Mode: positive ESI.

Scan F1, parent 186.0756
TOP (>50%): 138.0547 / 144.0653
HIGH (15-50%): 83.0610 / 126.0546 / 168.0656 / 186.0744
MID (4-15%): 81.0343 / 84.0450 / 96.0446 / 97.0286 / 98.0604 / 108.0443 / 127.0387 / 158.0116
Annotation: Composition C8H12NO4+; not identified further. Retention 1.8 min.
Annotated peaks: 81.0343 C5H5O+ (loss of C3H7NO3) | 84.0450 C4H6NO+ (loss of C4H6O3) | 96.0446 C5H6NO+ (loss of C3H6O3) | 97.0286 C5H5O2+ (loss of C3H7NO2) | 98.0604 C5H8NO+ (loss of C3H4O3) | 108.0443 C6H6NO+ (loss of C2H6O3) | 126.0546 C6H8NO2+ (loss of C2H4O2) | 127.0387 C6H7O3+ (loss of C2H5NO) | 138.0547 C7H8NO2+ (loss of CH4O2) | 144.0653 C6H10NO3+ (loss of C2H2O) | 168.0656 C8H10NO3+ (loss of H2O) | 186.0744 C8H12NO4+ (precursor)
Candidates, with the chance of each: N-acetylglucosamine, CC(=O)NC1C(O)OC(CO)C(O)C1O as [M+H-2H2O]+: 30% | N-Acetyl-D-Mannosamine, CC(=O)NC(C=O)C(O)C(O)C(O)CO as [M+H-2H2O]+: 13% | CC(=O)NC1C2OCC(O2)C(O)C1O as [M+H-H2O]+: 9% | 2-Acetamidoglucal, CC(=O)NC1=COC(CO)C(O)C1O as [M+H-H2O]+: 8% | CC(=O)NC1=CC(O)C(CO)OC1O as [M+H-H2O]+: 6% | none of these: 34%

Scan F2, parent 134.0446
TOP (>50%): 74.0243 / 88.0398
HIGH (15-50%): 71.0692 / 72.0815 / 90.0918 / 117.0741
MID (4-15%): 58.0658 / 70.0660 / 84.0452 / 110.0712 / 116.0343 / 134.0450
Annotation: [M+H]+ of C4H7NO4: Aspartic acid, NC(CC(=O)O)C(=O)O. Retention 1.7 min.
Annotated peaks: 74.0243 C2H4NO2+ (loss of C2H4O2) | 88.0398 C3H6NO2+ (loss of CH2O2) | 116.0343 C4H6NO3+ (loss of H2O) | 134.0450 C4H8NO4+ (precursor)
Candidates for C4H7NO4 [M+H]+, with the chance of each: Aspartic acid, NC(CC(=O)O)C(=O)O: 93% | none of these: 7%

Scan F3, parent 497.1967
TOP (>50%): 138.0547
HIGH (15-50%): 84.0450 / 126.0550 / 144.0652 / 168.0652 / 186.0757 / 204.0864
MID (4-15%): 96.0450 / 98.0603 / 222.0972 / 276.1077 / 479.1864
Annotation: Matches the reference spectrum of (NAG)(NAM)-None. Formula C19H32N2O13, ion [M+H]+, structure CC(=O)NC1C(OC2C(CO)OC(O)C(NC(C)=O)C2OC(C)C(=O)O)OC(CO)C(O)C1O. Retention 2.3 min.
Annotated peaks: 84.0450 C4H6NO+ | 98.0603 C5H8NO+ | 126.0550 C6H8NO2+ | 138.0547 C7H8NO2+ | 144.0652 C6H10NO3+ | 168.0652 C8H10NO3+ | 186.0757 C8H12NO4+ | 204.0864 C8H14NO5+ HexNAc oxonium | 276.1077 C11H18NO7+

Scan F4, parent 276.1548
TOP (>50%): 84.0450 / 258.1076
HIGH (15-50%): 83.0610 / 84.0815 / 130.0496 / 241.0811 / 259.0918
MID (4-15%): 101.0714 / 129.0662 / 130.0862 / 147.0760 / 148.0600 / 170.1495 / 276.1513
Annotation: Ion C11H22N3O5+, likely [M+H]+ of C11H21N3O5; structure open. Retention 1.8 min.
Annotated peaks: 83.0610 C4H7N2+ (loss of C7H15NO5) | 84.0450 C4H6NO+ (loss of C7H16N2O4) | 84.0815 C5H10N+ (loss of C6H12N2O5) | 101.0714 C4H9N2O+ (loss of C7H13NO4) | 129.0662 C5H9N2O2+ (loss of C6H13NO3) | 130.0496 C5H8NO3+ (loss of C6H14N2O2) | 130.0862 C6H12NO2+ (loss of C5H10N2O3) | 147.0760 C5H11N2O3+ (loss of C6H11NO2) | 148.0600 C5H10NO4+ (loss of C6H12N2O)

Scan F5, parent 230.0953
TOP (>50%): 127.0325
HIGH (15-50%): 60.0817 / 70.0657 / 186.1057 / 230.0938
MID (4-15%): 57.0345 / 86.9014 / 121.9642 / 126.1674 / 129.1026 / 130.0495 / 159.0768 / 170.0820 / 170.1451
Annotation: Composition C9H16N3O2S+; not identified further. Retention 1.9 min.
Annotated peaks: 57.0345 C3H5O+ (loss of C6H11N3OS) | 60.0817 C3H10N+ (loss of C6H6N2O2S) | 70.0657 C4H8N+ (loss of C5H8N2O2S) | 127.0325 C5H7N2S+ (loss of C4H9NO2) | 129.1026 C6H13N2O+ (loss of C3H3NOS) | 186.1057 C8H16N3S+ (loss of CO2) | 230.0938 C9H16N3O2S+ (precursor)

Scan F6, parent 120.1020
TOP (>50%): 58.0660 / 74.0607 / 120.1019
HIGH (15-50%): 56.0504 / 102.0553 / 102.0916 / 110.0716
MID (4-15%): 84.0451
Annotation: Ion C5H14NO2+, likely [M+H]+ of C5H13NO2; structure open. Retention 1.7 min.
Annotated peaks: 56.0504 C3H6N+ (loss of C2H8O2) | 58.0660 C3H8N+ (loss of C2H6O2) | 74.0607 C3H8NO+ (loss of C2H6O) | 102.0916 C5H12NO+ (loss of H2O) | 120.1019 C5H14NO2+ (precursor)

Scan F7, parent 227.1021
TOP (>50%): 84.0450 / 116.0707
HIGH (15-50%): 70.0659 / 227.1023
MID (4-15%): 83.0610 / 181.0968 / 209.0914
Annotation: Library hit: PyroGlu-Pro; C10H14N2O4; [M+H]+; O=C1CCC(C(=O)N2CCCC2C(=O)O)N1. Retention 2.0 min.
Annotated peaks: 70.0659 C4H8N+ pyrrolinium (proline/pyrrolidine immonium) | 84.0450 C4H6NO+ (loss of C6H9NO3) | 116.0707 C5H10NO2+ (loss of C5H5NO2) | 181.0968 C9H13N2O2+ (loss of CH2O2) | 227.1023 C10H15N2O4+ (precursor)

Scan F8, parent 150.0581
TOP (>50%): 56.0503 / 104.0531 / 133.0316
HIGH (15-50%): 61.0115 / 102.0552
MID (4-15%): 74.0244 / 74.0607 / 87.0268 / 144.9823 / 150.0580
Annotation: C5H11NO2S, seen as [M+H]+. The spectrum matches Methionine, CSCCC(N)C(=O)O (MSI level 2). Retention 2.4 min.
Annotated peaks: 56.0503 C3H6N+ (loss of C2H6O2S) | 61.0115 C2H5S+ (loss of C3H7NO2) | 74.0244 C2H4NO2+ (loss of C3H8S) | 74.0607 C3H8NO+ (loss of C2H4OS) | 87.0268 C4H7S+ (loss of CH5NO2) | 102.0552 C4H8NO2+ (loss of CH4S) | 104.0531 C4H10NS+ (loss of CH2O2) | 133.0316 C5H9O2S+ (loss of NH3) | 150.0580 C5H12NO2S+ (precursor)

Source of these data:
Mass spectrometer: Q Exactive
This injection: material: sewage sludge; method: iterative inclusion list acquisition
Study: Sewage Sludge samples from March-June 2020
